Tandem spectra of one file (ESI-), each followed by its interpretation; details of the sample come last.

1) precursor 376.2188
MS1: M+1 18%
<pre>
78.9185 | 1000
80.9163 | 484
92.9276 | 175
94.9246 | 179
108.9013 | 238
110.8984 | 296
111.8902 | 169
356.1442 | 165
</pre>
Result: No confident match or formula. Retention 1.4 min. Energy setting: 35.

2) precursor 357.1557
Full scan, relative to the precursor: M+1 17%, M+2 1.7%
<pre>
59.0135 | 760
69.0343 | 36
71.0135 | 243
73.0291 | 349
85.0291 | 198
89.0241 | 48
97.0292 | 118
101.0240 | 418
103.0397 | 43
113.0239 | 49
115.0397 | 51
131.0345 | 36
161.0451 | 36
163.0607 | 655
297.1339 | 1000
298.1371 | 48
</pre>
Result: Composition C17H25O8-; not identified further. Retention 1.3 min. Energy setting: 35.
Assigned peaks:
  297.1339 C15H21O6- (C2H4O2 lost)
  163.0607 C6H11O5-
  115.0397 C5H7O3-
  113.0239 C5H5O3-
  103.0397 C4H7O3-
  101.0240 C4H5O3-
  97.0292 C5H5O2-
  89.0241 C3H5O3-
  85.0291 C4H5O2-
  73.0291 C3H5O2-
  71.0135 C3H3O2-
  59.0135 C2H3O2-

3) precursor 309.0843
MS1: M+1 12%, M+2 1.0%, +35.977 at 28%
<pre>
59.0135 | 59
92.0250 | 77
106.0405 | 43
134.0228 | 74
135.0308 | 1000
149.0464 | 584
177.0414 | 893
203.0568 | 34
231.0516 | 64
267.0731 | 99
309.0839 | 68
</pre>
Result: C12H13N4O6-; most likely C12H14N4O6 as [M-H]-. No structure assigned. Retention 1.6 min. Energy setting: 35.
Chance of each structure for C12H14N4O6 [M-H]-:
  0.22 CC(=O)OCC1OC(n2cnc3c(=O)[nH]cnc32)C(O)C1O
  0.78 none of these
Assigned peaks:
  309.0839 C12H13N4O6- (precursor)
  267.0731 C10H11N4O5- (C2H2O lost)
  231.0516 C10H7N4O3- (C2H6O3 lost)
  177.0414 C7H5N4O2-
  149.0464 C6H5N4O-
  135.0308 C5H3N4O-
  106.0405 C5H4N3-
  92.0250 C4H2N3-
  59.0135 C2H3O2-

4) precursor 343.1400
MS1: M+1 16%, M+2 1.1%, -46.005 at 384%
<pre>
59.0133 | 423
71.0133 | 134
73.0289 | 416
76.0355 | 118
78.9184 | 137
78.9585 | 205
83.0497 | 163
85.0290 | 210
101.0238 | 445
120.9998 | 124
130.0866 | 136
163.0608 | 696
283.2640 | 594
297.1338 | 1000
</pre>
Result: Composition C16H23O8-; not identified further. Retention 1.3 min. Energy setting: 35.
Assigned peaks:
  297.1338 C15H21O6- (CH2O2 lost)
  163.0608 C6H11O5-
  101.0238 C4H5O3-
  85.0290 C4H5O2-
  83.0497 C5H7O-
  73.0289 C3H5O2-
  71.0133 C3H3O2-
  59.0133 C2H3O2-

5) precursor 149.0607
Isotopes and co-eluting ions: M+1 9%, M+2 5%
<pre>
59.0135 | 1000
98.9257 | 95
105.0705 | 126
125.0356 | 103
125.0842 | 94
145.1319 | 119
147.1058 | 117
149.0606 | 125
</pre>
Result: Composition C9H9O2-; not identified further. Retention 1.3 min. Energy setting: 35.
Assigned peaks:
  149.0606 C9H9O2- (precursor)
  105.0705 C8H9- (CO2 lost)
  59.0135 C2H3O2- (C7H6 lost)

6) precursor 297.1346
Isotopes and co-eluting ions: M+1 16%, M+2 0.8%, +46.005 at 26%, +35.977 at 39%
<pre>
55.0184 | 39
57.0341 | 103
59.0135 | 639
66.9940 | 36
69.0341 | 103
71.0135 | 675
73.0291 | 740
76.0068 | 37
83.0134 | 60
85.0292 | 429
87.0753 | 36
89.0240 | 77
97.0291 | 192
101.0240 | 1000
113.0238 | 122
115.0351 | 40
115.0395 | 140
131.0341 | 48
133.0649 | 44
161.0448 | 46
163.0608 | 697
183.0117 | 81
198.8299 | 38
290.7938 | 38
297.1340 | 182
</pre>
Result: Composition C15H21O6-; not identified further. Possibly an in-source product of scan 2. Retention 1.3 min. Energy setting: 35.
Assigned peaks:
  297.1340 C15H21O6- (precursor)
  163.0608 C6H11O5-
  161.0448 C6H9O5-
  133.0649 C9H9O-
  131.0341 C5H7O4-
  115.0395 C5H7O3-
  113.0238 C5H5O3-
  101.0240 C4H5O3-
  97.0291 C5H5O2-
  89.0240 C3H5O3-
  85.0292 C4H5O2-
  83.0134 C4H3O2-
  73.0291 C3H5O2-
  71.0135 C3H3O2-
  69.0341 C4H5O-
  59.0135 C2H3O2-
  57.0341 C3H5O-

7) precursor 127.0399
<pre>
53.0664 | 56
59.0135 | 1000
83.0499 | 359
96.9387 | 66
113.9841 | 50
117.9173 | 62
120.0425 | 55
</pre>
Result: Composition C6H7O3-; not identified further. Retention 1.4 min. Energy setting: 35.
Assigned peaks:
  83.0499 C5H7O- (CO2 lost)
  59.0135 C2H3O2- (C4H4O lost)

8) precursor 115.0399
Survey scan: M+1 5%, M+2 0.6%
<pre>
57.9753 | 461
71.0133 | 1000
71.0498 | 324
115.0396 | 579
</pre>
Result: C5H7O3-; most likely C5H8O3 as [M-H]-. No structure assigned. Retention 1.3 min. Energy setting: 35.
Chance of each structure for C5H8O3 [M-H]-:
  0.05 4-methyloxetane-2-carboxylic acid, CC1CC(C(=O)O)O1
  0.04 3-ethenoxypropanoic acid, C=COCCC(=O)O
  0.04 Hydroxyethyl acrylate, C=CC(=O)OCCO
  0.87 none of these
Assigned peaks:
  115.0396 C5H7O3- (precursor)
  71.0498 C4H7O- (CO2 lost)
  71.0133 C3H3O2- (C2H4O lost)

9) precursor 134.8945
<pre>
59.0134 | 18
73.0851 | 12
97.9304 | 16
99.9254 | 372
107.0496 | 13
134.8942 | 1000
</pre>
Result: Not annotated. Retention 1.5 min. Energy setting: 35.

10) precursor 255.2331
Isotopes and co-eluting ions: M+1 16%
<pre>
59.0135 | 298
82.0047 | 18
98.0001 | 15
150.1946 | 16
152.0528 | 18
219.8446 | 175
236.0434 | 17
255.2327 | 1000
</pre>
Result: Composition C16H31O2-; not identified further. May be an in-source fragment. Retention 1.3 min. Energy setting: 35.
Assigned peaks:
  255.2327 C16H31O2- (precursor)
  59.0135 C2H3O2-

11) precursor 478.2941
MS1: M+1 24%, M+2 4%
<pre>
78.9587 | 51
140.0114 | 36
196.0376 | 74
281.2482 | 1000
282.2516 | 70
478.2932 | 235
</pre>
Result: Fragments are those of a lysophosphatidylethanolamine. Mass fits LPE 18:1, C23H46NO7P, as [M-H]-. Retention 1.3 min. Energy setting: 35.
Assigned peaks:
  478.2932 C23H45NO7P- (precursor)
  281.2482 C18H33O2-
  196.0376 C5H11NO5P-
  78.9587 O3P-

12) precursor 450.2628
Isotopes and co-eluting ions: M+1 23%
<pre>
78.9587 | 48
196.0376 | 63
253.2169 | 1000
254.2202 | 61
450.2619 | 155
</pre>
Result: lysophosphatidylethanolamine; LPE 16:1; C21H42NO7P; [M-H]-. Retention 1.3 min. Energy setting: 35.
Assigned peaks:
  450.2619 C21H41NO7P- (precursor)
  253.2169 C16H29O2-
  196.0376 C5H11NO5P-
  78.9587 O3P-

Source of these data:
Species: Vibrio cholerae
Mass spectrometer: Thermo Fusion Orbitrap
Method: hilic neg
Strain: N16961 background
Material: bacterial cells
Run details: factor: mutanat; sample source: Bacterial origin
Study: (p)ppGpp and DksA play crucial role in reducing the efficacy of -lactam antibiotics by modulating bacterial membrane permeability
